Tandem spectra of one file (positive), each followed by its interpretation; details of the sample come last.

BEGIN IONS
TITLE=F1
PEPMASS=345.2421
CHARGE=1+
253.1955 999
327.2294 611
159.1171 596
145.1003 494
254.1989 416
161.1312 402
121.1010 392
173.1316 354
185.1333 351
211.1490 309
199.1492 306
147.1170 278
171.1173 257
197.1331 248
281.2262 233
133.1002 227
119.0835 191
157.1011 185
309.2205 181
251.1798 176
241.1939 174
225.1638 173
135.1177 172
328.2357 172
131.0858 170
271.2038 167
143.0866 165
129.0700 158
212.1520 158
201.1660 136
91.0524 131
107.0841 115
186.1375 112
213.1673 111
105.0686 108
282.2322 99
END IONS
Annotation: Peaks explained: 253.1955 C19H25+, 161.1312 C12H17+, 159.1171 C12H15+, 145.1003 C11H13+. The ion is C22H33O3+. (p = 1.00). Elutes at 263 s.
Chance of each structure: Dinorhyocholic acid, CC(C(=O)O)C1CCC2C3C(O)C(O)C4CC(O)CCC4(C)C3CCC12C as [M+H-2H2O]+: 17% | CC1C(=O)OC2CC3C4CCC5CC6OC6CC5(C)C4CCC3(C)C21 as [M+H]+: 9% | CC1C(=O)OC2CC3C4CCC5CC(O)C(O)CC5(C)C4CCC3(C)C21 as [M+H-H2O]+: 7% | CC(C(=O)O)C1CCC2C3CC(=O)C45CC4CCC5(C)C3CCC12C as [M+H]+: 4% | CC1C(=O)OC2CC3C4CCC5CC(=O)CCC5(C)C4CCC3(C)C21 as [M+H]+: 4% | not listed: 59%

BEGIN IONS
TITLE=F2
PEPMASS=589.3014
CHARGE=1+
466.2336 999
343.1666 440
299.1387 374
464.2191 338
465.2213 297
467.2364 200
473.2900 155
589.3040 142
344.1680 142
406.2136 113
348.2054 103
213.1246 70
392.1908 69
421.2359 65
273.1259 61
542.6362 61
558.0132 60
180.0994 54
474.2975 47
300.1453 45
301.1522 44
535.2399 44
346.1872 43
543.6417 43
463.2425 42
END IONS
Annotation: Likely formula C33H40N4O6 ([M+H]+, ion C33H41N4O6+). Class: Tetrapyrroles and derivatives. (p = 0.94). Elutes at 279 s.
Chance of each structure for C33H40N4O6 [M+H]+: C=CC1=C(C)C(CC2=NC(=Cc3[nH]c(CC4NC(=O)C(C)=C4CC)c(C)c3CCC(=O)O)C(CCC(=O)O)=C2C)NC1=O: 50% | not listed: 50%

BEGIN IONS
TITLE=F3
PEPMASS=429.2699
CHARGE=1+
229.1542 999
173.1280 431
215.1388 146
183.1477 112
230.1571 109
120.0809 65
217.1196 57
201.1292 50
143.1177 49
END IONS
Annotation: Peaks explained: 229.1542 C11H21N2O3+, 215.1388 C10H19N2O3+, 173.1280 C8H17N2O2+, 143.1177 C7H15N2O+, 120.0809 C8H10N+. Likely formula C20H36N4O6 ([M+H]+, ion C20H37N4O6+). (p = 0.96). Elutes at 169 s.
Chance of each structure for C20H36N4O6 [M+H]+: CCC(C)C(NC(=O)C1CCCN1C(=O)C(NC(=O)C(N)C(C)O)C(C)C)C(=O)O (in silico): 7% | CC(C)CC(NC(=O)C1CCCN1C(=O)C(NC(=O)C(N)C(C)O)C(C)C)C(=O)O (in silico): 6% | not listed: 87%

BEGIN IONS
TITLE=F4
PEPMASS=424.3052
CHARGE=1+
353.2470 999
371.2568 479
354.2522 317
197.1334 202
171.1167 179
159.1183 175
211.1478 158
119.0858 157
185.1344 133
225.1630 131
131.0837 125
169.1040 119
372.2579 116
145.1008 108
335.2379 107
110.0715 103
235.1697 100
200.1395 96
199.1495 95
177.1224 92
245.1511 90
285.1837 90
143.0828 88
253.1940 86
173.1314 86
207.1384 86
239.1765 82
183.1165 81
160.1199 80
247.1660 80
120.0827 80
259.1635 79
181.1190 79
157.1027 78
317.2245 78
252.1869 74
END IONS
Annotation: Main product ions: 371.2568 C24H35O3+, 353.2470 C24H33O2+. Likely formula C24H38O5 ([M+NH4]+, ion C24H42NO5+). Class: Steroids and steroid derivatives. (p = 0.90). Elutes at 204 s.
Chance of each structure for C24H38O5 [M+NH4]+: 3-alpha-7-beta-12-keto, CC(CCC(=O)O)C1CCC2C3C(O)CC4CC(O)CCC4(C)C3CC(=O)C12C: 28% | 7-Ketodeoxycholic acid, CC(CCC(=O)O)C1CCC2C3C(=O)CC4CC(O)CCC4(C)C3CC(O)C12C: 13% | 3beta,7alpha,12alpha-Trihydroxychol-5-en-24-oic Acid, CC(CCC(=O)O)C1CCC2C3C(O)C=C4CC(O)CCC4(C)C3CC(O)C12C: 6% | CC(CCC(=O)O)C1CCC2C3C(O)CC4CC(O)C=CC4(C)C3CC(O)C12C: 4% | CC(CCC(=O)O)C1CCC2C3CCC4CC(O)CC(=O)C4(C)C3CC(O)C12C: 4% | not listed: 45%

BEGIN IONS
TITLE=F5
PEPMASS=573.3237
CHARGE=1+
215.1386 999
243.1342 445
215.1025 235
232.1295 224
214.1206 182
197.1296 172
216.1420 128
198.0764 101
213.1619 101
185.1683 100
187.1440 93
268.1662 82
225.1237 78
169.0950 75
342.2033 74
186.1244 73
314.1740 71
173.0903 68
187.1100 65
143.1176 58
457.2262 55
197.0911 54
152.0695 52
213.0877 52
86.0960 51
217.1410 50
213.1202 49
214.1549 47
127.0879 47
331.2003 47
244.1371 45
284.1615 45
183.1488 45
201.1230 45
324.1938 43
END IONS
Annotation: Main product ions: 232.1295 C9H18N3O4+, 215.1386 C10H19N2O3+, 215.1025 C9H15N2O4+, 187.1440 C9H19N2O2+. Likely formula C25H44N6O9 ([M+H]+, ion C25H45N6O9+). (p = 0.94). Elutes at 181 s.

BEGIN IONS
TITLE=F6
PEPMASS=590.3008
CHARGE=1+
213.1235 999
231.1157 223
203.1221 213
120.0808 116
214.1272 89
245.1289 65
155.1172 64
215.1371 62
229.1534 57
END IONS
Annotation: Assigned ions: 213.1235 C10H17N2O3+, 120.0808 C8H10N+. The ion is C29H44N5O6S+. Class: Polypeptides. (p = 0.98). Elutes at 226 s.

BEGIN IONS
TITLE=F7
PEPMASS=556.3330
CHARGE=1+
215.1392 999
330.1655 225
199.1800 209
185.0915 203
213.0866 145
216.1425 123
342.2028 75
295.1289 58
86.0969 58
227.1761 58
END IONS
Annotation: Fragment formulas: 330.1655 C14H24N3O6+, 215.1392 C10H19N2O3+, 199.1800 C11H23N2O+. Likely formula C26H45N5O8 ([M+H]+, ion C26H46N5O8+). Class: Polypeptides. (p = 0.97). Elutes at 189 s.
Chance of each structure for C26H45N5O8 [M+H]+: CCC(C)C(N)C(=O)NC(C(=O)NC(CC(=O)O)C(=O)N1CCCC1C(=O)NC(C(=O)O)C(C)C)C(C)CC (in silico): 7% | CCC(C)C(NC(=O)C(N)CC(C)C)C(=O)NC(CC(=O)O)C(=O)N1CCCC1C(=O)NC(C(=O)O)C(C)C (in silico): 4% | CC(C)CC(N)C(=O)NC(CC(C)C)C(=O)NC(CC(=O)O)C(=O)N1CCCC1C(=O)NC(C(=O)O)C(C)C (in silico): 3% | not listed: 86%

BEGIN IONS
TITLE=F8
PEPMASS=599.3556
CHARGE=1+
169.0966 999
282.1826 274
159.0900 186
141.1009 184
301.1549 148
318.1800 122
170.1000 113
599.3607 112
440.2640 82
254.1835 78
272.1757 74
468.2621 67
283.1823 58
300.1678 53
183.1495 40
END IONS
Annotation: Fragments: 318.1800 C17H24N3O3+, 301.1549 C17H21N2O3+, 169.0966 C8H13N2O2+. Likely formula C31H46N6O6 ([M+H]+, ion C31H47N6O6+). Class: Polypeptides. (p = 0.96). Elutes at 241 s.

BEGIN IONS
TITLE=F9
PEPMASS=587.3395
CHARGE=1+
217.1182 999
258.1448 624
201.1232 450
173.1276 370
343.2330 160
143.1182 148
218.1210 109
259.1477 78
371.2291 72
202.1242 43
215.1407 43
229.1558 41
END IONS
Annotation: Main product ions: 258.1448 C11H20N3O4+, 217.1182 C9H17N2O4+, 201.1232 C9H17N2O3+. Likely formula C26H46N6O9 ([M+H]+, ion C26H47N6O9+). Class: Polypeptides. (p = 0.91). Elutes at 193 s.

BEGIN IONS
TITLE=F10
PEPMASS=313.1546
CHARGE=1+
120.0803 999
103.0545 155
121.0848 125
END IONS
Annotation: Main product ions: 120.0803 C8H10N+, 103.0545 C8H7+. Phe-Phe, NC(Cc1ccccc1)C(=O)NC(Cc1ccccc1)C(=O)O or a close isomer (C18H20N2O3, [M+H]+). Class: Carboxylic acids and derivatives. (p = 0.95). Elutes at 187 s.
Chance of each structure for C18H20N2O3 [M+H]+: Phe-Phe, NC(Cc1ccccc1)C(=O)NC(Cc1ccccc1)C(=O)O: 95% | not listed: 5%

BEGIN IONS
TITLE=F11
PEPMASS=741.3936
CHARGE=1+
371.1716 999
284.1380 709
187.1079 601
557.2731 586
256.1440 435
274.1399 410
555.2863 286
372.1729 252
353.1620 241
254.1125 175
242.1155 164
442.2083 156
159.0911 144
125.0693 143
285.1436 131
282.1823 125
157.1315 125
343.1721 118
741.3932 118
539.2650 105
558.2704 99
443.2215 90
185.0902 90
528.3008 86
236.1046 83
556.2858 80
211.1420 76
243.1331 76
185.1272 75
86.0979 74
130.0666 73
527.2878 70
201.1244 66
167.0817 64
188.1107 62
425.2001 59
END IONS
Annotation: Fragments: 284.1380 C16H18N3O2+, 256.1440 C15H18N3O+, 187.1079 C8H15N2O3+. Likely formula C36H52N8O9 ([M+H]+, ion C36H53N8O9+). Class: Polypeptides. (p = 0.95). Elutes at 216 s.
Chance of each structure for C36H52N8O9 [M+H]+: CCC(C)C(NC(=O)C(C)N)C(=O)N1CCCC1C(=O)NC(Cc1c[nH]c2ccccc12)C(=O)NC(CO)C(=O)N1CCCC1C(=O)NC(C)C(=O)O (in silico): 12% | not listed: 88%

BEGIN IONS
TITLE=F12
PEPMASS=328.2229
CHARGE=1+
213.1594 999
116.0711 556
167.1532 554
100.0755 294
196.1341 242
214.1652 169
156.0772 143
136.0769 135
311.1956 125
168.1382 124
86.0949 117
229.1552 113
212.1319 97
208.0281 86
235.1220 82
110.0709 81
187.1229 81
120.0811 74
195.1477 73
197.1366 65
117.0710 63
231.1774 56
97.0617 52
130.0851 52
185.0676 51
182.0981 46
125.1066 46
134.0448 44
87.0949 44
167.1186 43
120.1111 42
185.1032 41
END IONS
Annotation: Peaks explained: 213.1594 C11H21N2O2+, 167.1532 C10H19N2+, 116.0711 C5H10NO2+, 100.0755 C5H10NO+. Likely formula C16H29N3O4 ([M+H]+, ion C16H30N3O4+). Class: Carboxylic acids and derivatives. (p = 0.95). Elutes at 165 s.
Chance of each structure for C16H29N3O4 [M+H]+: Val-Leu-Pro, CC(C)CC(NC(=O)C(N)C(C)C)C(=O)N1CCCC1C(=O)O: 6% | Val-Ile-Pro, CCC(C)C(NC(=O)C(N)C(C)C)C(=O)N1CCCC1C(=O)O: 4% | not listed: 90%

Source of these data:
Source: Mus musculus
Mass spectrometer: impact
Material: caecum tissue
Health: healthy
Extract: methanol-water (1:1)
Method: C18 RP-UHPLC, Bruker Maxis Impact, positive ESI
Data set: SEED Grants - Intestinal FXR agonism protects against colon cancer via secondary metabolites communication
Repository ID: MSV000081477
